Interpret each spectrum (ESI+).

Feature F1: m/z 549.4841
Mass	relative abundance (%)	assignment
549.486	37	C35H65O4+ precursor
109.101	39	C8H13+
97.101	39	C7H13+
95.086	100	C7H11+
83.086	63	C6H11+
81.070	63	C6H9+
71.086	52	C5H11+
69.070	57	C5H9+
66.926	36
57.070	49	C4H9+
ID: Composition C35H65O4+; not identified further. Confidence 1.00. tR 17.2 min.

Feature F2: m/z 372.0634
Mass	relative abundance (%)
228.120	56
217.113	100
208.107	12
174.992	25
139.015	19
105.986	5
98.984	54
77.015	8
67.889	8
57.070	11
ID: Unassigned. tR 17.2 min.

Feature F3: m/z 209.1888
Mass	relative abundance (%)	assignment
209.189	100	C14H25O+ precursor
167.143	9	C11H19O+ (loss of C3H6)
153.127	47	C10H17O+ (loss of C4H8)
135.116	19	C10H15+ (loss of C4H10O)
125.096	20	C8H13O+ (loss of C6H12)
109.101	8	C8H13+ (loss of C6H12O)
95.086	17	C7H11+ (loss of C7H14O)
85.101	8	C6H13+ (loss of C8H12O)
83.086	10	C6H11+ (loss of C8H14O)
57.070	11	C4H9+ (loss of C10H16O)
ID: Composition C14H25O+; not identified further. Confidence 1.00. tR 17.2 min.
Candidates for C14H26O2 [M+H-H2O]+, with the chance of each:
  2,4,7,9-Tetramethyl-5-decyne-4,7-diol, CC(C)CC(C)(O)C#CC(C)(O)CC(C)C, p=30%
  something else, p=70%

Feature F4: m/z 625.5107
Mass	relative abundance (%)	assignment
367.257	16	C20H35N2O4+
337.283	13	C20H37N2O2+
280.225	21	C17H30NO2+
252.231	25	C16H30NO+
223.205	53	C15H27O+
145.060	52	C5H9N2O3+
115.086	100	C5H11N2O+
106.050	26	C3H8NO3+
84.081	10	C5H10N+
70.065	22	C4H8N+
ID: Ion C36H69N2O6+, likely [M+H]+ of C36H68N2O6; structure open. Confidence 0.92. tR 17.3 min.

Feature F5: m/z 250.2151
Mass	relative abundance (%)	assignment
250.215	46	C16H28NO+ precursor
208.205	100	C14H26N+ (loss of C2H2O)
191.179	27	C14H23+ (loss of C2H5NO)
152.143	8	C10H18N+ (loss of C6H10O)
138.091	32	C8H12NO+ (loss of C8H16)
135.116	27	C10H15+ (loss of C6H13NO)
121.100	7	C9H13+ (loss of C7H15NO)
98.984	57
83.086	6	C6H11+ (loss of C10H17NO)
67.886	6
ID: Composition C16H28NO+; not identified further. Confidence 0.99. tR 17.3 min.

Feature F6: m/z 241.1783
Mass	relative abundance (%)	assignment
223.168	89	C14H23O2+ (loss of H2O)
205.158	27	C14H21O+ (loss of 2 H2O)
187.148	22	C14H19+ (loss of 3 H2O)
177.163	32	C13H21+ (loss of CH2O2 + H2O)
139.111	21	C9H15O+ (loss of C5H10O2)
123.080	12	C8H11O+ (loss of C6H14O2)
121.101	58	C9H13+ (loss of C5H12O3)
119.085	21	C9H11+ (loss of C5H14O3)
85.065	100	C5H9O+ (loss of C9H16O2)
57.070	57	C4H9+ (loss of C10H16O3)
ID: Ion C14H25O3+, likely [M+H]+ of C14H24O3; structure open. Confidence 0.86. tR 17.3 min.

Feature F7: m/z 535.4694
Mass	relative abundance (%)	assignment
299.257	83	C18H35O3+
121.101	59	C9H13+
109.101	71	C8H13+
95.086	100	C7H11+
83.086	50	C6H11+
81.070	95	C6H9+
71.086	52	C5H11+
69.070	69	C5H9+
67.055	45	C5H7+
57.070	54	C4H9+
ID: Composition C34H63O4+; not identified further. Confidence 0.99. tR 17.4 min.

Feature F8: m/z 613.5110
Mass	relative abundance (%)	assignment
355.293	12
338.268	14	C20H36NO3+
337.282	23
319.273	8	C20H35N2O+
116.070	8	C5H10NO2+
115.086	100	C5H11N2O+
70.065	19	C4H8N+
ID: Ion C35H69N2O6+, likely [M+H]+ of C35H68N2O6; structure open. Class: Carboxylic acids and derivatives. Confidence 0.99. tR 17.4 min.
Candidates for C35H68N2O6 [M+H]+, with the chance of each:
  CC(C)CCCCCCCCCC(O)CC(=O)OC(CCCCCCCCCC(C)C)CC(=O)NC(CCCN)C(=O)O (in silico), p=13%
  something else, p=87%

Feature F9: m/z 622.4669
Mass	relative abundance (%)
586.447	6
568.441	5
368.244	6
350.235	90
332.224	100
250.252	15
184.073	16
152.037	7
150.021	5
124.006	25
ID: Unknown. tR 17.4 min.

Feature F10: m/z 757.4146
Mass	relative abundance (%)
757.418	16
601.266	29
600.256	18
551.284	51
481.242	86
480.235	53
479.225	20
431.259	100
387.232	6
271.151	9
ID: Not annotated. tR 17.4 min.

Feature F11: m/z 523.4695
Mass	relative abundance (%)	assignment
523.471	47	C33H63O4+ precursor
109.101	66	C8H13+
97.101	65	C7H13+
95.086	100	C7H11+
85.101	51	C6H13+
83.086	60	C6H11+
81.070	69	C6H9+
71.086	55	C5H11+
69.070	46	C5H9+
57.070	90	C4H9+
ID: Ion C33H63O4+, likely [M+H-H2O]+ of C33H64O5; structure open. Confidence 0.94. tR 17.5 min.

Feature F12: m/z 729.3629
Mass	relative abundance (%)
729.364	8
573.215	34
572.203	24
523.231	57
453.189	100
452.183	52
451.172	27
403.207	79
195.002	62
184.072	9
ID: Not annotated. tR 17.5 min.

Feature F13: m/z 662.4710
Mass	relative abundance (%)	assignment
521.459	82
507.402	100	C31H55O5+ (loss of C4H14NO3P)
184.073	20	C5H15NO4P+
109.101	73	C8H13+
95.086	37	C7H11+
83.086	25	C6H11+
81.070	27	C6H9+
69.070	22	C5H9+
67.055	30	C5H7+
58.066	32	C3H8N+
ID: Composition C35H69NO8P+; not identified further. Class: Glycerophospholipids. Confidence 0.90. tR 17.5 min.

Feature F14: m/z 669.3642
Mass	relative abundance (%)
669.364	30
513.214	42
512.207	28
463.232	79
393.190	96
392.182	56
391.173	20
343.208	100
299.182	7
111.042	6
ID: Unassigned. tR 17.6 min.

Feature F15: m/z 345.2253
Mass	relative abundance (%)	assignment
199.168	8	C12H23O2+ (loss of C6H10O4)
181.157	32	C12H21O+ (loss of C6H12O5)
163.148	47	C12H19+ (loss of C6H14O6)
147.065	17	C6H11O4+ (loss of C12H22O2)
129.054	72	C6H9O3+
111.044	100	C6H7O2+
101.060	58	C5H9O2+
83.086	6	C6H11+
81.070	5	C6H9+
55.055	6	C4H7+
ID: Ion C18H33O6+, likely [M+H]+ of C18H32O6; structure open. Confidence 0.96. tR 17.6 min.
Candidates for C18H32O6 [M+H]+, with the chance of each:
  O=C(O)CCCCCCCCCCCOC(=O)CCCCC(=O)O (in silico), p=12%
  something else, p=88%

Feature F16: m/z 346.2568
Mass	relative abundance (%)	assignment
346.257	21	C18H36NO5+ precursor
270.242	5	C16H32NO2+ (loss of C2H4O3)
132.065	5	C5H10NO3+
73.029	100	C3H5O2+
57.070	4	C4H9+
ID: Composition C18H36NO5+; not identified further. Confidence 0.98. tR 17.6 min.

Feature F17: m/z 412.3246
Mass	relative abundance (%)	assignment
189.148	4	C10H21O3+
145.122	32	C8H17O2+
133.085	7	C6H13O3+
101.096	46	C6H13O+
89.060	100	C4H9O2+
83.086	5	C6H11+
67.894	6
58.066	31
57.070	21	C4H9+
55.055	18	C4H7+
ID: Composition C20H46NO7+; not identified further. Confidence 1.00. tR 17.6 min.

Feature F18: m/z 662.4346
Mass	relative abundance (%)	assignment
521.457	93	C33H61O4+ (loss of CH4NO5P)
507.403	100	C31H55O5+ (loss of C3H10NO4P)
184.073	26	C5H15NO4P+
173.116	21	C9H17O3+
109.101	60	C8H13+
95.086	40	C7H11+
83.086	27	C6H11+
81.070	36	C6H9+
67.055	20	C5H7+
58.066	37	C3H8N+
ID: Ion C34H65NO9P+, likely [M+H]+ of C34H64NO9P; structure open. Confidence 0.91. tR 17.7 min.

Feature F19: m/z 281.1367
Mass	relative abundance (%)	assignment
135.080	100	C9H11O+ (loss of C6H10O4)
129.054	9	C6H9O3+ (loss of C9H12O2)
111.044	8	C6H7O2+ (loss of C9H14O3)
107.085	27	C8H11+ (loss of C7H10O5)
91.039	7	C3H7O3+ (loss of C12H14O2)
85.028	14	C4H5O2+ (loss of C11H16O3)
83.049	10	C5H7O+ (loss of C10H14O4)
69.034	36	C4H5O+
61.029	9	C2H5O2+
57.034	11	C3H5O+
ID: Composition C15H21O5+; not identified further. Confidence 1.00. tR 17.7 min.
Candidates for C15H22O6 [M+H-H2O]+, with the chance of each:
  Cc1ccc(C2OC(CO)C(O)C(C(O)CO)O2)cc1C, p=27%
  Cc1ccc(C2OCC(O)C(C(O)C(O)CO)O2)cc1C, p=9%
  Cc1ccc(C2OCC(O)C(C(O)C(O)CO)O2)c(C)c1, p=7%
  something else, p=57%

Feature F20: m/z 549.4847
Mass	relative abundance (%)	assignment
549.488	47	C35H65O4+ precursor
109.101	49	C8H13+
97.101	53	C7H13+
95.086	100	C7H11+
83.086	63	C6H11+
81.070	80	C6H9+
71.086	50	C5H11+
69.070	77	C5H9+
67.055	38	C5H7+
57.070	62	C4H9+
ID: Composition C35H65O4+; not identified further. Confidence 1.00. tR 17.7 min.

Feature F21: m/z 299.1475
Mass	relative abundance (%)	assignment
221.067	9
196.076	14
147.064	15	C6H11O4+ (loss of C9H12O2)
135.080	100	C9H11O+ (loss of C6H12O5)
129.054	36	C6H9O3+ (loss of C9H14O3)
111.044	24	C6H7O2+ (loss of C9H16O4)
107.085	23	C8H11+ (loss of C7H12O6)
85.029	16	C4H5O2+
83.049	19	C5H7O+
69.034	62	C4H5O+
ID: Ion C15H23O6+, likely [M+H]+ of C15H22O6; structure open. Confidence 0.98. tR 17.7 min.
Candidates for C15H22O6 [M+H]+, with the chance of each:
  Cc1ccc(C2OCC(O)C(C(O)C(O)CO)O2)cc1C, p=14%
  Cc1ccc(C2OC(CO)C(O)C(C(O)CO)O2)cc1C, p=11%
  Cc1ccc(C2OCC(O)C(C(O)C(O)CO)O2)c(C)c1, p=5%
  something else, p=70%

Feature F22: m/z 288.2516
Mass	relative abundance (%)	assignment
288.252	5	C16H34NO3+ precursor
227.200	28	C14H27O2+ (loss of C2H7NO)
227.082	4
169.051	9
135.080	4
106.086	100	C4H12NO2+ (loss of C12H22O)
88.076	62	C4H10NO+
ID: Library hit: Lauryl diethanolamide; C16H33NO3; [M+H]+; CCCCCCCCCCCC(=O)N(CCO)CCO. Branching and double-bond position are not determined by this spectrum. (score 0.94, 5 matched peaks). tR 17.8 min.

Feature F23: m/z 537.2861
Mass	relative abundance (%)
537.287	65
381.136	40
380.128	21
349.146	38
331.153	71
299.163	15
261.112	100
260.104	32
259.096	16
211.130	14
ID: Unknown. tR 17.8 min.

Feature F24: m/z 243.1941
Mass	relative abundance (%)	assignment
243.194	47	C14H27O3+ precursor
189.162	35
179.179	37
123.117	49	C9H15+ (loss of C5H12O3)
109.101	77	C8H13+ (loss of C6H14O3)
107.085	22	C8H11+ (loss of C6H16O3)
97.101	48	C7H13+ (loss of C7H14O3)
95.085	100	C7H11+ (loss of C7H16O3)
83.086	61	C6H11+ (loss of C8H16O3)
81.070	46	C6H9+ (loss of C8H18O3)
ID: Level 3: related to FA 18:2;O, with -C4H6 (-54.0470 Da). 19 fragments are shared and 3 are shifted. That gives C14H26O3 ([M+H]+). The scaffold is a hypothesis. tR 17.8 min.

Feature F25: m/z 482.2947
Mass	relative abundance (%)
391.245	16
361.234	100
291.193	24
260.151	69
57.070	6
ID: No confident match or formula. tR 18.0 min.

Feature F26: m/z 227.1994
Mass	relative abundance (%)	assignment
191.179	59	C14H23+ (loss of 2 H2O)
151.148	100	C11H19+ (loss of C3H8O2)
149.132	59	C11H17+ (loss of C3H10O2)
135.116	44
123.116	38	C9H15+ (loss of C5H12O2)
121.101	47	C9H13+ (loss of C5H14O2)
109.101	71	C8H13+ (loss of C6H14O2)
107.085	29	C8H11+ (loss of C6H16O2)
95.085	60	C7H11+ (loss of C7H16O2)
69.070	63	C5H9+ (loss of C9H18O2)
ID: Ion C14H27O2+, likely [M+H]+ of C14H26O2; structure open. Confidence 0.95. tR 18.1 min.

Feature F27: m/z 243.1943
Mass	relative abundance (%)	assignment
202.108	14
189.163	26	C14H21+ (loss of 3 H2O)
133.100	15	C10H13+ (loss of C4H14O3)
123.117	15	C9H15+ (loss of C5H12O3)
109.101	23	C8H13+ (loss of C6H14O3)
107.085	16	C8H11+ (loss of C6H16O3)
97.101	15	C7H13+ (loss of C7H14O3)
95.086	16	C7H11+ (loss of C7H16O3)
85.065	100	C5H9O+ (loss of C9H18O2)
57.070	32	C4H9+ (loss of C10H18O3)
ID: Ion C14H27O3+, likely [M+H]+ of C14H26O3; structure open. Confidence 0.95. tR 18.2 min.
Candidates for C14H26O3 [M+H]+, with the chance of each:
  10-keto myristic acid, CCCCC(=O)CCCCCCCCC(=O)O, p=16%
  something else, p=84%

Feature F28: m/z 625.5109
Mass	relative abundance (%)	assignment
367.257	20	C20H35N2O4+
337.282	13
280.226	19	C17H30NO2+
252.231	29	C16H30NO+
223.205	55	C15H27O+
145.060	55	C5H9N2O3+
115.086	100	C5H11N2O+
106.050	30	C3H8NO3+
70.066	18	C4H8N+
60.045	9	C2H6NO+
ID: Ion C36H69N2O6+, likely [M+H]+ of C36H68N2O6; structure open. Class: Carboxylic acids and derivatives. Confidence 0.92. tR 18.3 min.

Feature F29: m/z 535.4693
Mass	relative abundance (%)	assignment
299.256	91	C18H35O3+
135.116	43	C10H15+
121.101	59	C9H13+
109.101	49	C8H13+
97.101	41	C7H13+
95.086	91	C7H11+
83.086	54	C6H11+
81.070	100	C6H9+
69.070	64	C5H9+
57.070	54	C4H9+
ID: Composition C34H63O4+; not identified further. Confidence 1.00. tR 18.3 min.

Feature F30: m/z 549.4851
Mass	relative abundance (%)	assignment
549.487	32	C35H65O4+ precursor
109.101	45	C8H13+
97.101	40	C7H13+
95.086	100	C7H11+
83.086	59	C6H11+
81.070	70	C6H9+
71.086	51	C5H11+
69.070	44	C5H9+
67.055	30	C5H7+
57.070	49	C4H9+
ID: Ion C35H65O4+, likely [M+H-H2O]+ of C35H66O5; structure open. Confidence 0.97. tR 18.3 min.

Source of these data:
Organism: Erythrobacter aquimaris
Instrument: Q Exactive Plus
Preparation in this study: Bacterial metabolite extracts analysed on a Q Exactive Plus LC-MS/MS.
Study design: Metabolite extracts of marine bacterial isolates from the Wadden Sea were submitted as reference data for microbeMASST. Each run is a different bacterial isolate, with no treatment comparison.
Material: bacterial metabolite extract
Setting: Wadden Sea isolate
Study: microbeMASST submission MPI Bremen
